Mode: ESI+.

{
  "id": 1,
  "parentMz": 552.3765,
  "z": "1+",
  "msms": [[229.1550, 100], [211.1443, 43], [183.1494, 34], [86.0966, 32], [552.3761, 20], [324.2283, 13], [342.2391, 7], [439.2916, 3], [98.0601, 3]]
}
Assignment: C28H50N5O6+; most likely C28H49N5O6 as [M+H]+. No structure assigned. Observed at 3.1 min.
Possible structures for C28H49N5O6 [M+H]+ (probability): CC(C)CC(N)C(=O)N1CCCC1C(=O)NC(CC(C)C)C(=O)N1CCCC1C(=O)NC(CC(C)C)C(=O)O: 0.33; CCC(C)C(N)C(=O)N1CCCC1C(=O)NC(C(=O)N1CCCC1C(=O)NC(C(=O)O)C(C)CC)C(C)CC (in silico): 0.10; something else: 0.57
Fragment ions: m/z 552.3761 precursor; m/z 342.2391 C17H32N3O4+; m/z 324.2283 C17H30N3O3+; m/z 229.1550 C11H21N2O3+; m/z 211.1443 C11H19N2O2+; m/z 183.1494 C10H19N2O+; m/z 86.0966 C5H12N+

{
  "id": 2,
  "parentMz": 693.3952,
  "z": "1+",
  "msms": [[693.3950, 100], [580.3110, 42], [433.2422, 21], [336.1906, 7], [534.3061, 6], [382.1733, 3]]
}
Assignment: C35H54N6NaO7+; most likely C35H54N6O7 as [M+Na]+. No structure assigned. Likely class: Polypeptides. Observed at 3.2 min.
Possible structures for C35H54N6O7 [M+Na]+ (probability): CC(C)CC(NC(=O)C(Cc1ccccc1)NC(=O)C1CCCN1C(=O)C1CCCN1C(=O)C(NC(=O)C(N)C(C)C)C(C)C)C(=O)O: 0.45; CCC(C)C(NC(=O)C(Cc1ccccc1)NC(=O)C1CCCN1C(=O)C1CCCN1C(=O)C(NC(=O)C(N)C(C)C)C(C)C)C(=O)O (in silico): 0.05; something else: 0.50
Fragment ions: m/z 693.3950 precursor; m/z 580.3110 C29H43N5NaO6+; m/z 336.1906 C15H27N3NaO4+

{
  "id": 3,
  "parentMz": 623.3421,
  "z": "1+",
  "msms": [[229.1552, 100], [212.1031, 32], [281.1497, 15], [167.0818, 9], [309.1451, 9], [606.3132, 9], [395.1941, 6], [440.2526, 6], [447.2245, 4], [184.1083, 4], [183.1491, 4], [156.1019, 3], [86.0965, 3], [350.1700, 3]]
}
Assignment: C29H47N6O9+; most likely C29H46N6O9 as [M+H]+. No structure assigned. Observed at 3.2 min.
Fragment ions: m/z 606.3132 C29H44N5O9+; m/z 447.2245 C22H31N4O6+; m/z 395.1941 C18H27N4O6+; m/z 281.1497 C14H21N2O4+; m/z 229.1552 C11H21N2O3+; m/z 212.1031 C9H14N3O3+; m/z 167.0818 C8H11N2O2+

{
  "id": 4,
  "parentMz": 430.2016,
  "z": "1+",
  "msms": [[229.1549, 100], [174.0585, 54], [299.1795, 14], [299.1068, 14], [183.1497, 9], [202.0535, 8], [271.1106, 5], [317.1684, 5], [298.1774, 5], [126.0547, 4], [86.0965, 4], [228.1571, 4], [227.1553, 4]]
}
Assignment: C19H32N3O6S+; most likely C19H31N3O6S as [M+H]+. No structure assigned. Likely class: Carboxylic acids and derivatives. Observed at 3.2 min.
Fragment ions: m/z 317.1684 C18H25N2OS+; m/z 299.1795 C15H27N2O2S+; m/z 299.1068 C13H19N2O4S+; m/z 298.1774 C14H24N3O4+; m/z 271.1106 C12H19N2O3S+; m/z 229.1549 C11H21N2O3+; m/z 202.0535 C8H12NO3S+; m/z 183.1497 C10H19N2O+; m/z 174.0585 C7H12NO2S+; m/z 126.0547 C6H8NO2+; m/z 86.0965 C5H12N+

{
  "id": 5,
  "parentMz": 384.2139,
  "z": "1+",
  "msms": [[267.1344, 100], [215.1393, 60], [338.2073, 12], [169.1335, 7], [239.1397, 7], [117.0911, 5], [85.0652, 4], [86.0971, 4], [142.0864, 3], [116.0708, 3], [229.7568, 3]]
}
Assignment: C18H30N3O6+; most likely C18H29N3O6 as [M+H]+. No structure assigned. Observed at 3.2 min.
Fragment ions: m/z 338.2073 C17H28N3O4+; m/z 267.1344 C13H19N2O4+; m/z 239.1397 C12H19N2O3+; m/z 215.1393 C10H19N2O3+; m/z 169.1335 C9H17N2O+; m/z 117.0911 C6H13O2+; m/z 85.0652 C5H9O+

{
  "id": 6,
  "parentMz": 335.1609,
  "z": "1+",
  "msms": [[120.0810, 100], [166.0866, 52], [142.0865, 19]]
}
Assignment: C17H23N2O5+; most likely C17H22N2O5 as [M+H]+. No structure assigned. Observed at 3.3 min.
Possible structures for C17H22N2O5 [M+H]+ (probability): CC(=O)C(=O)NC(C(=O)NC(Cc1ccccc1)C(=O)O)C(C)C (in silico): 0.20; something else: 0.80
Fragment ions: m/z 166.0866 C9H12NO2+; m/z 142.0865 C7H12NO2+; m/z 120.0810 C8H10N+

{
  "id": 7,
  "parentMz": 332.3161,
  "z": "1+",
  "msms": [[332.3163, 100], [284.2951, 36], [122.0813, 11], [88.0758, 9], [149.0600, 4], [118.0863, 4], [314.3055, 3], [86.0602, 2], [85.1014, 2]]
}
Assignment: Best ion formula, uncertain: C19H42NO3+. Observed at 5.1 min.
Possible structures for C19H42NO3 [M]+ (probability): CCCCCCCCCCCCCCC[N+](O)(CCO)CCO (in silico): 0.14; something else: 0.86
Fragment ions: m/z 332.3163 precursor; m/z 314.3055 C19H40NO2+; m/z 284.2951 C18H38NO+; m/z 122.0813 C4H12NO3+; m/z 118.0863 C5H12NO2+; m/z 88.0758 C4H10NO+; m/z 86.0602 C4H8NO+; m/z 85.1014 C6H13+

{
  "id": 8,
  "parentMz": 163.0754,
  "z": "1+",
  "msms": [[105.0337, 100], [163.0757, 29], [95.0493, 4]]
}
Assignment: C10H11O2+; most likely C10H10O2 as [M+H]+. No structure assigned. Observed at 5.3 min.
Possible structures for C10H10O2 [M+H]+ (probability): Benzoylacetone, CC(=O)CC(=O)c1ccccc1: 0.37; Allyl benzoate, C=CCOC(=O)c1ccccc1: 0.26; 1-(7-methoxycyclohepta-1,3,4,6-tetraen-1-yl)ethanone, COC1=CC=C=CC=C1C(C)=O: 0.09; something else: 0.28
Fragment ions: m/z 163.0757 precursor; m/z 105.0337 C7H5O+

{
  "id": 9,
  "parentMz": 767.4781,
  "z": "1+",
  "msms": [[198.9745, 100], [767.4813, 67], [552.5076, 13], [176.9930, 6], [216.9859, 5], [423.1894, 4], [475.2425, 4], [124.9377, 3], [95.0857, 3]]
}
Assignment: Unknown. Observed at 5.5 min.

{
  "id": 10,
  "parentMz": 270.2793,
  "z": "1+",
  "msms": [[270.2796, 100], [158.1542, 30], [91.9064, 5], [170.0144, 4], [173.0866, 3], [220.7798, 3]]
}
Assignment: Ion formula C17H36NO+; adduct and structure open. Observed at 5.7 min.
Possible structures for C17H35NO [M+H]+ (probability): N-octylnonanamide, CCCCCCCCNC(=O)CCCCCCCC: 0.06; Capsi-amide, CC(=O)NCCCCCCCCCCCCC(C)C: 0.04; something else: 0.90
Fragment ions: m/z 270.2796 precursor; m/z 158.1542 C9H20NO+

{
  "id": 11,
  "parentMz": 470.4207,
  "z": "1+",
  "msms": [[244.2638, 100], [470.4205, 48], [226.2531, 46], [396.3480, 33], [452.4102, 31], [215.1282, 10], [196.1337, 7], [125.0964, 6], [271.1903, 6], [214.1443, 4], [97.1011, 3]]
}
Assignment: C28H56NO4+; most likely C28H55NO4 as [M+H]+. No structure assigned. Observed at 5.9 min.
Fragment ions: m/z 470.4205 precursor; m/z 452.4102 C28H54NO3+; m/z 396.3480 C24H46NO3+; m/z 271.1903 C15H27O4+; m/z 244.2638 C15H34NO+; m/z 226.2531 C15H32N+; m/z 215.1282 C11H19O4+; m/z 196.1337 C11H18NO2+; m/z 125.0964 C8H13O+

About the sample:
Species: Bacillus subtilis
Acquired on: Q Exactive
Study: Bacillus-Fungus interaction IV
Keywords: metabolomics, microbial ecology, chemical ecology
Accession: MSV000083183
